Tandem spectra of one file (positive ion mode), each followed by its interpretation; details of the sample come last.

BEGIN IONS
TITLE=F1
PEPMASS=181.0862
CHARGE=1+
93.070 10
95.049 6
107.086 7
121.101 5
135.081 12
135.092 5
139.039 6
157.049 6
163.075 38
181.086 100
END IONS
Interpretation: Ion C10H13O3+, likely [M+H]+ of C10H12O3; structure open. tR 2.9 min.
Fragment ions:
  93.070 C7H9+
  95.049 C6H7O+
  107.086 C8H11+
  135.081 C9H11O+
  139.039 C7H7O3+
  163.075 C10H11O2+
  181.086 precursor

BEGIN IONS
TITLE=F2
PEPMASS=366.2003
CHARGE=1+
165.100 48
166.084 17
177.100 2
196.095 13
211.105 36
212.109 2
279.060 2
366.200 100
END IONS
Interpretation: Ion C16H29N3NaO5+, likely [M+Na]+ of C16H29N3O5; structure open. Likely class: Carboxylic acids and derivatives. tR 2.9 min.
Fragment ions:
  165.100 C7H14N2NaO+
  166.084 C7H13NNaO2+
  177.100 C8H14N2NaO+
  196.095 C8H15NNaO3+
  211.105 C8H16N2NaO3+
  366.200 precursor
Ranked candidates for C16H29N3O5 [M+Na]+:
  CC(=O)NCCCCC(NC(=O)C(CC(C)C)NC(C)=O)C(=O)O (in silico) 0.11
  CCC(C)C(NC(C)=O)C(=O)NC(CCCCNC(C)=O)C(=O)O (in silico) 0.05
  something else 0.84

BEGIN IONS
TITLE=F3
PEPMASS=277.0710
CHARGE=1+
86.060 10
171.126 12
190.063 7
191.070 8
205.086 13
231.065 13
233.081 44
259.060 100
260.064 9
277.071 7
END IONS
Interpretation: Composition C14H13O6+; not identified further. tR 3.0 min.
Fragment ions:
  191.070 C11H11O3+
  205.086 C12H13O3+
  231.065 C13H11O4+
  233.081 C13H13O4+
  259.060 C14H11O5+
  277.071 precursor

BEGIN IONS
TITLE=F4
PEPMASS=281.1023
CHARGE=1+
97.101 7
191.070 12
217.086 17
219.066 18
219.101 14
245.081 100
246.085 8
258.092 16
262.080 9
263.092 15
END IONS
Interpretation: Ion C14H17O6+, likely [M+H]+ of C14H16O6; structure open. tR 3.0 min.
Fragment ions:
  97.101 C7H13+
  191.070 C11H11O3+
  217.086 C13H13O3+
  219.066 C12H11O4+
  219.101 C13H15O3+
  245.081 C14H13O4+
  263.092 C14H15O5+

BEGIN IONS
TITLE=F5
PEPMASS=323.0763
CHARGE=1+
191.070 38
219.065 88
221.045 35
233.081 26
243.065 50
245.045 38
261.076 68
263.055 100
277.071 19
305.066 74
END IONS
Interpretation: Ion C15H15O8+, likely [M+H]+ of C15H14O8; structure open. tR 3.0 min.
Fragment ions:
  191.070 C11H11O3+
  219.065 C12H11O4+
  221.045 C11H9O5+
  233.081 C13H13O4+
  243.065 C14H11O4+
  245.045 C13H9O5+
  261.076 C14H13O5+
  263.055 C13H11O6+
  277.071 C14H13O6+
  305.066 C15H13O7+
Ranked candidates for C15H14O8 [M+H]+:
  COc1cc(O)c(C(=O)O)c(C2=CC(=O)OC2(C)CC(=O)O)c1 0.32
  COc1cc(O)c2c(c1)C1(CC(=O)O)OC(=O)CC1(C)OC2=O 0.08
  COc1cc(O)c2c(c1)C(=CC(=O)O)C(C)(CC(=O)O)OC2=O 0.06
  something else 0.54

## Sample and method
Source: Alternaria
Instrument: Q Exactive
Method: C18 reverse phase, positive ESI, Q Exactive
Time: 3 weeks
Material: fungal culture extract
Extract: ethyl acetate
Data set: Chemical and Genetic Fungal Diversity
Tags: LCMS, ALTERNARIA
Accession: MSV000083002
